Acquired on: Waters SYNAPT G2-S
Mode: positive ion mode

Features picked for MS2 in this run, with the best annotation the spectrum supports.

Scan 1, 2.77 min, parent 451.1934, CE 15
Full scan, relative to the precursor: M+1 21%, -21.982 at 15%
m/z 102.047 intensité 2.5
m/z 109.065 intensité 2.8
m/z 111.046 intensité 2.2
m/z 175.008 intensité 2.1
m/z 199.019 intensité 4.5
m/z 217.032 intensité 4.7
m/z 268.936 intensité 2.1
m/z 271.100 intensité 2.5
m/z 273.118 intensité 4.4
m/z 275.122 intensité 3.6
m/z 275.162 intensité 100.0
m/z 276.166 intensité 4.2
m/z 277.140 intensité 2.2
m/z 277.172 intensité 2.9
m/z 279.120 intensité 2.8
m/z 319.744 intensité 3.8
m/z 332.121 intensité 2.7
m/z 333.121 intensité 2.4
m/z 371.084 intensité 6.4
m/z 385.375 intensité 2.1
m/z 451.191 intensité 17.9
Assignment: Ion C21H32NaO9+, likely [M+Na]+ of C21H32O9; structure open. Confidence 0.93.

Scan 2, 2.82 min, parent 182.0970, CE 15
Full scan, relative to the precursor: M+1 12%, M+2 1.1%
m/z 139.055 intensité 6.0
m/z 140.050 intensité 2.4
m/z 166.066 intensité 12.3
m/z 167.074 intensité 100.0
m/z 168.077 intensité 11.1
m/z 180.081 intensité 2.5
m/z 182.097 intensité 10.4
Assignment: Ion C13H12N+, likely [M+H]+ of C13H11N; structure open. Confidence 0.99.

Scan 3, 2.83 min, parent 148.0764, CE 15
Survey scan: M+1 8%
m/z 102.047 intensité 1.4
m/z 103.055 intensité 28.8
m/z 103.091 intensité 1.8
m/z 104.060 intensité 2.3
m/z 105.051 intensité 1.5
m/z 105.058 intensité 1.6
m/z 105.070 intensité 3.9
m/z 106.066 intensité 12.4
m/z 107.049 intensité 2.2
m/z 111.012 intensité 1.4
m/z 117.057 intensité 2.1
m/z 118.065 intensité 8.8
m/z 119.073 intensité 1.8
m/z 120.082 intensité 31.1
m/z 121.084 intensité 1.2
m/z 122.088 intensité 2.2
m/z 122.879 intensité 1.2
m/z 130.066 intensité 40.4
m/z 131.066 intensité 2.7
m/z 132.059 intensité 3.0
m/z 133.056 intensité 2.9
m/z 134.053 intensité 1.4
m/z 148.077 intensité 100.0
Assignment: Ion C9H10NO+, likely [M+H]+ of C9H9NO; structure open. Confidence 0.88.

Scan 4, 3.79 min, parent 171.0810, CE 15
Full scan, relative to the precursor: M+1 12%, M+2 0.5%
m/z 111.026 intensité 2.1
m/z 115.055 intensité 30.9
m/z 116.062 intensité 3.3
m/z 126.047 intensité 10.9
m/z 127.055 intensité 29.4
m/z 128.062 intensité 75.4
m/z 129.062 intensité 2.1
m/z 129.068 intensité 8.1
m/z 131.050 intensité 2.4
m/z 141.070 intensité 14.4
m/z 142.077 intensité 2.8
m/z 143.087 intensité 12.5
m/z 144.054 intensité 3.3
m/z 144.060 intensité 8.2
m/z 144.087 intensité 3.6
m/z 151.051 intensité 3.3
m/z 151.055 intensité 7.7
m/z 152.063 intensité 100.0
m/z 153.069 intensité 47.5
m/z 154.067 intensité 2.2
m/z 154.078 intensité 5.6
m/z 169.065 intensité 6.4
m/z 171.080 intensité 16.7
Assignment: Ion formula C12H11O+; adduct and structure open. Confidence 0.99.

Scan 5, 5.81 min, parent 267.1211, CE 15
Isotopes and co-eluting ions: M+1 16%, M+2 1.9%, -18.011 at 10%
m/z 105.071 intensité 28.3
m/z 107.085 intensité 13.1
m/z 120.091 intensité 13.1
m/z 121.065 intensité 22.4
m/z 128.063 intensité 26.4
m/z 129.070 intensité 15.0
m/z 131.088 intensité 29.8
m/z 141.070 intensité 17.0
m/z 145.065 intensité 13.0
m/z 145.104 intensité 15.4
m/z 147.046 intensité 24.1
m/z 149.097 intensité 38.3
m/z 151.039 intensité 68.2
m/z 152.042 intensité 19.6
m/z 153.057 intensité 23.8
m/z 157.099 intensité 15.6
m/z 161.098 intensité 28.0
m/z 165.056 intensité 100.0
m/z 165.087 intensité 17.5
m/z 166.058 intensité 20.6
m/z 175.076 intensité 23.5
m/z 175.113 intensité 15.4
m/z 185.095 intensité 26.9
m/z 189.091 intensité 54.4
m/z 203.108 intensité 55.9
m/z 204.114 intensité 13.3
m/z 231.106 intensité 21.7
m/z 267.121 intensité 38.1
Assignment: Ion formula C14H19O5+; adduct and structure open. Confidence 0.98.

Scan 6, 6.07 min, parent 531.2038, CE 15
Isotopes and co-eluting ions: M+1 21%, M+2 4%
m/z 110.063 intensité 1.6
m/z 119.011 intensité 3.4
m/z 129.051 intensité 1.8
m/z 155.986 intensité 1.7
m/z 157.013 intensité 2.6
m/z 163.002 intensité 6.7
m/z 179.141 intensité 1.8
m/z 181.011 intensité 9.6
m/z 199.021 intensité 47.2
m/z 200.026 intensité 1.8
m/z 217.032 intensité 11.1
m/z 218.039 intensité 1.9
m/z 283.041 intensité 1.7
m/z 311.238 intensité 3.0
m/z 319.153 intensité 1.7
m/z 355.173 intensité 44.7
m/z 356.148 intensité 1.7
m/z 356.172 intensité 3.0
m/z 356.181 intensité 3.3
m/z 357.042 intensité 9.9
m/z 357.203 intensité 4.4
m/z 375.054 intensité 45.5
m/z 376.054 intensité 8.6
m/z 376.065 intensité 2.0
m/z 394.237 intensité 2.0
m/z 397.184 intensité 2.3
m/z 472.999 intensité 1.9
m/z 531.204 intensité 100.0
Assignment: Ion C22H36NaO13+, likely [M+Na]+ of C22H36O13; structure open. Confidence 0.97.

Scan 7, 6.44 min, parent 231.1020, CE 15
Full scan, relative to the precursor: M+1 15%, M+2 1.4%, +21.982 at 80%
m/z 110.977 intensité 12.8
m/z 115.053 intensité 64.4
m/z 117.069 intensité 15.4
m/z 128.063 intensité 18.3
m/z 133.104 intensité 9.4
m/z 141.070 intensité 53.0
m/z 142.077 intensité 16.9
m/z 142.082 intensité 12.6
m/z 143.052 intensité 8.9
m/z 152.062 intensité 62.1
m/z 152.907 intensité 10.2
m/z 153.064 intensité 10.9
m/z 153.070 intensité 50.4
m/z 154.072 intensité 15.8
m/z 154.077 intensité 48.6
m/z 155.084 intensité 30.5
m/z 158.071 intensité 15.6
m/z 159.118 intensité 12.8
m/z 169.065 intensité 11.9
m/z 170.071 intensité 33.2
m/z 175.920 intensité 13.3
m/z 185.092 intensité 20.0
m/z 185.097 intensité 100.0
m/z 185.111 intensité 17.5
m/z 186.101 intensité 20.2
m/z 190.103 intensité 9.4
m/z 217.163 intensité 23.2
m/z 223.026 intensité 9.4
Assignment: Ion formula C14H15O3+; adduct and structure open. Confidence 1.00.
Ranked candidates for C14H14O3 [M+H]+: 0.10 Kawain, COC1=CC(=O)OC(C=Cc2ccccc2)C1 | 0.06 2-(7-methoxynaphthalen-2-yl)propanoic acid, COc1ccc2ccc(C(C)C(=O)O)cc2c1 | 0.84 other

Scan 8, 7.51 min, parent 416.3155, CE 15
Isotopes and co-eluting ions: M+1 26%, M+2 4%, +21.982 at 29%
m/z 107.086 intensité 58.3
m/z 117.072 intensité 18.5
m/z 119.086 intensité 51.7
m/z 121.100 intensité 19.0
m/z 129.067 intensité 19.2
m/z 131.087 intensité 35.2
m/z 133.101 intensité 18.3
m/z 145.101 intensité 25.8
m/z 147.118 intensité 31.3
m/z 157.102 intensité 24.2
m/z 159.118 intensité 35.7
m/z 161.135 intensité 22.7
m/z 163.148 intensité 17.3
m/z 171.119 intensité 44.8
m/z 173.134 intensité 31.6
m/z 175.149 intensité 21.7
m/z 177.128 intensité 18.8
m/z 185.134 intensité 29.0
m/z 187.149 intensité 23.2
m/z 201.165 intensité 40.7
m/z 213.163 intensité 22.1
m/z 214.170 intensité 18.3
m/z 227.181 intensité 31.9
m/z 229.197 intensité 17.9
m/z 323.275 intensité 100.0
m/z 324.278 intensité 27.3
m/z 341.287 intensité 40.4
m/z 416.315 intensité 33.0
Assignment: Ion formula C26H42NO3+; adduct and structure open. Likely class: Steroids and steroid derivatives. Confidence 0.99.
